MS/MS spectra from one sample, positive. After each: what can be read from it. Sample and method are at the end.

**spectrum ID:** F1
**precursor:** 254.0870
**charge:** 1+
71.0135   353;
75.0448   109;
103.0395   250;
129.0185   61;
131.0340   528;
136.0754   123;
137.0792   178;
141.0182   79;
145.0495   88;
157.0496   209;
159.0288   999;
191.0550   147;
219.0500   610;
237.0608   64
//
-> Likely formula C8H12O8 ([M+NH4]+, ion C8H16NO8+). Energy setting: 27.5.
Peaks:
71.0135 = C3H3O2+ (C5H13NO6 lost)
75.0448 = C3H7O2+ (C5H9NO6 lost)
103.0395 = C4H7O3+ (C4H9NO5 lost)
129.0185 = C5H5O4+ (C3H11NO4 lost)
131.0340 = C5H7O4+ (C3H9NO4 lost)
141.0182 = C6H5O4+ (C2H11NO4 lost)
145.0495 = C6H9O4+ (C2H7NO4 lost)
157.0496 = C7H9O4+ (CH7NO4 lost)
159.0288 = C6H7O5+ (C2H9NO3 lost)
191.0550 = C7H11O6+ (CH5NO2 lost)
219.0500 = C8H11O7+ (H2O + NH3 lost)
237.0608 = C8H13O8+ (NH3 lost)
Structure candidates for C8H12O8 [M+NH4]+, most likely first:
COC(=O)C(O)C(O)(CC(=O)O)C(=O)OC (0.11)
COC(=O)C1OC(O)C(O)OC1C(=O)OC (in silico) (0.04)
something else (0.85)

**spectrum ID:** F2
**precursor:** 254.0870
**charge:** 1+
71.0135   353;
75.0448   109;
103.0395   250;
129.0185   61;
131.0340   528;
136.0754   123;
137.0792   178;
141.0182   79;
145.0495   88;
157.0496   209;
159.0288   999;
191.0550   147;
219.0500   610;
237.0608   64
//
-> Likely formula C8H12O8 ([M+NH4]+, ion C8H16NO8+). Energy setting: 27.5.
Peaks:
71.0135 = C3H3O2+ (C5H13NO6 lost)
75.0448 = C3H7O2+ (C5H9NO6 lost)
103.0395 = C4H7O3+ (C4H9NO5 lost)
129.0185 = C5H5O4+ (C3H11NO4 lost)
131.0340 = C5H7O4+ (C3H9NO4 lost)
141.0182 = C6H5O4+ (C2H11NO4 lost)
145.0495 = C6H9O4+ (C2H7NO4 lost)
157.0496 = C7H9O4+ (CH7NO4 lost)
159.0288 = C6H7O5+ (C2H9NO3 lost)
191.0550 = C7H11O6+ (CH5NO2 lost)
219.0500 = C8H11O7+ (H2O + NH3 lost)
237.0608 = C8H13O8+ (NH3 lost)
Structure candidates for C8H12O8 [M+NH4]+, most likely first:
COC(=O)C(O)C(O)(CC(=O)O)C(=O)OC (0.11)
COC(=O)C1OC(O)C(O)OC1C(=O)OC (in silico) (0.04)
something else (0.85)

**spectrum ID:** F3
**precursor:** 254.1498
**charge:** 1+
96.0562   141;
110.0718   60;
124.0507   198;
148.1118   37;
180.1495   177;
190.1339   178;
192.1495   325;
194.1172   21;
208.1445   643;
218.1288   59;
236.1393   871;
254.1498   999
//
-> Likely formula C12H19N3O3 ([M+H]+, ion C12H20N3O3+). Energy setting: 27.5.
Peaks:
96.0562 = C4H6N3+ (C8H14O3 lost)
110.0718 = C5H8N3+ (C7H12O3 lost)
124.0507 = C5H6N3O+ (C7H14O2 lost)
148.1118 = C10H14N+ (C2H6N2O3 lost)
180.1495 = C10H18N3+ (C2H2O3 lost)
190.1339 = C11H16N3+ (CH2O2 + H2O lost)
192.1495 = C11H18N3+ (CH2O3 lost)
208.1445 = C11H18N3O+ (CH2O2 lost)
218.1288 = C12H16N3O+ (2 H2O lost)
236.1393 = C12H18N3O2+ (H2O lost)
254.1498 = C12H20N3O3+ precursor

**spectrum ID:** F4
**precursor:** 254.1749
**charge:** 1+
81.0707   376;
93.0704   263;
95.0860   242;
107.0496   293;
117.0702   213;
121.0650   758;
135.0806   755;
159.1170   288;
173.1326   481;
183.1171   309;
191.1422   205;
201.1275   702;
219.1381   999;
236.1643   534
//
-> The ion is C14H24NO3+. Energy setting: 27.5.
Peaks:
81.0707 = C6H9+ (C8H15NO3 lost)
93.0704 = C7H9+ (C7H15NO3 lost)
95.0860 = C7H11+ (C7H13NO3 lost)
107.0496 = C7H7O+ (C7H17NO2 lost)
117.0702 = C9H9+ (C5H15NO3 lost)
121.0650 = C8H9O+ (C6H15NO2 lost)
135.0806 = C9H11O+ (C5H13NO2 lost)
159.1170 = C12H15+ (C2H9NO3 lost)
173.1326 = C13H17+ (CH7NO3 lost)
183.1171 = C14H15+ (H9NO3 lost)
201.1275 = C14H17O+ (2 H2O + NH3 lost)
219.1381 = C14H19O2+ (H2O + NH3 lost)
236.1643 = C14H22NO2+ (H2O lost)

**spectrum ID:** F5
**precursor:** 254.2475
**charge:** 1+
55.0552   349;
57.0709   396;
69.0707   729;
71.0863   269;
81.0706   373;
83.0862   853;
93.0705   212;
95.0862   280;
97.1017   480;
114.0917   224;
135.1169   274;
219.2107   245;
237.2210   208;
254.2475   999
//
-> The ion is C16H32NO+. Energy setting: 27.5.
Peaks:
55.0552 = C4H7+ (C12H25NO lost)
57.0709 = C4H9+ (C12H23NO lost)
69.0707 = C5H9+ (C11H23NO lost)
71.0863 = C5H11+ (C11H21NO lost)
81.0706 = C6H9+ (C10H23NO lost)
83.0862 = C6H11+ (C10H21NO lost)
93.0705 = C7H9+ (C9H23NO lost)
95.0862 = C7H11+ (C9H21NO lost)
97.1017 = C7H13+ (C9H19NO lost)
114.0917 = C6H12NO+ (C10H20 lost)
135.1169 = C10H15+ (C6H17NO lost)
219.2107 = C16H27+ (H2O + NH3 lost)
237.2210 = C16H29O+ (NH3 lost)
254.2475 = C16H32NO+ precursor

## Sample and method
Source given for the study: Astragalus membranaceus
Mass spectrometer: Q Exactive
Title: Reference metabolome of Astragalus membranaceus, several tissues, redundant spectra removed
